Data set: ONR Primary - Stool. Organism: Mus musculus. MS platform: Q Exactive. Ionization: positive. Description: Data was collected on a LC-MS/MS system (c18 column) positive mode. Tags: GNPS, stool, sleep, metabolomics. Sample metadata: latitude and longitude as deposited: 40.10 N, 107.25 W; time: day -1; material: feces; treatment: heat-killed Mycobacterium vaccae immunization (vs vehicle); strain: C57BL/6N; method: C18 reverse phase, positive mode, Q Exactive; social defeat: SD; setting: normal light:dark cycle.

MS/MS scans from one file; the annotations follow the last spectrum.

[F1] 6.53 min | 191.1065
57.972 (rel. int. 3)
121.101 (rel. int. 6) C9H13+ (loss of C3H2O2)
135.081 (rel. int. 26) C9H11O+ (loss of C3H4O)
163.112 (rel. int. 7) C11H15O+ (loss of CO)
173.096 (rel. int. 14) C12H13O+ (loss of H2O)
191.107 (rel. int. 100) C12H15O2+ precursor
[F2] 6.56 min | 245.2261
67.055 (rel. int. 10) C5H7+
81.070 (rel. int. 15) C6H9+
91.054 (rel. int. 11) C7H7+
93.070 (rel. int. 12) C7H9+
95.086 (rel. int. 18) C7H11+
105.070 (rel. int. 15) C8H9+
107.086 (rel. int. 11) C8H11+
109.101 (rel. int. 9) C8H13+
119.086 (rel. int. 19) C9H11+
121.101 (rel. int. 14) C9H13+
133.101 (rel. int. 28) C10H13+
147.117 (rel. int. 23) C11H15+ (loss of C7H14)
149.133 (rel. int. 12) C11H17+ (loss of C7H12)
161.133 (rel. int. 21) C12H17+ (loss of C6H12)
163.148 (rel. int. 11) C12H19+ (loss of C6H10)
175.148 (rel. int. 19) C13H19+ (loss of C5H10)
189.164 (rel. int. 11) C14H21+ (loss of C4H8)
245.226 (rel. int. 100) C18H29+ precursor
[F3] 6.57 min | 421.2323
91.896 (rel. int. 1)
141.089 (rel. int. 2) C6H14NaO2+
146.982 (rel. int. 46) C2H5NaO4P+
165.091 (rel. int. 2) C10H13O2+
203.044 (rel. int. 8) C6H13NaO4P+
221.055 (rel. int. 14) C6H15NaO5P+
321.144 (rel. int. 36) C12H27NaO6P+
421.233 (rel. int. 100) C18H39NaO7P+ precursor
[F4] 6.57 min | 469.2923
57.034 (rel. int. 5) C3H5O+
57.070 (rel. int. 4) C4H9+
69.070 (rel. int. 3)
71.086 (rel. int. 4) C5H11+
83.086 (rel. int. 6) C6H11+
97.101 (rel. int. 7) C7H13+
98.984 (rel. int. 44) H4O4P+
111.117 (rel. int. 4) C8H15+
155.010 (rel. int. 100) C3H8O5P+
173.021 (rel. int. 12) C3H10O6P+
229.047 (rel. int. 10) C6H14O7P+
[F5] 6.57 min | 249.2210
55.055 (rel. int. 14) C4H7+
67.055 (rel. int. 32) C5H7+
69.070 (rel. int. 32) C5H9+
79.055 (rel. int. 16) C6H7+
81.034 (rel. int. 36) C5H5O+
81.070 (rel. int. 37) C6H9+
83.049 (rel. int. 15) C5H7O+
93.070 (rel. int. 16) C7H9+
95.049 (rel. int. 27) C6H7O+
95.086 (rel. int. 20) C7H11+
97.101 (rel. int. 14) C7H13+
105.070 (rel. int. 12) C8H9+
107.086 (rel. int. 14) C8H11+
123.117 (rel. int. 12) C9H15+
151.112 (rel. int. 40) C10H15O+ (loss of C7H14)
165.128 (rel. int. 12) C11H17O+ (loss of C6H12)
231.211 (rel. int. 13) C17H27+ (loss of H2O)
249.221 (rel. int. 100) C17H29O+ precursor

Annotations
F1 (191.1065): Composition C12H15O2+; not identified further.
F2 (245.2261): Composition C18H29+; not identified further.
F3 (421.2323): Likely formula C18H39O7P ([M+Na]+, ion C18H39NaO7P+). Likely class: Organic phosphoric acids and derivatives.
Possible structures for C18H39O7P [M+Na]+ (probability): Tri(butoxyethyl)phosphate, CCCCOCCOP(=O)(OCCOCCCC)OCCOCCCC, p=17%; not listed, p=83%
F4 (469.2923): [M+H]+ of LPG O-16:1, C22H45O8P.
F5 (249.2210): Composition C17H29O+; not identified further.
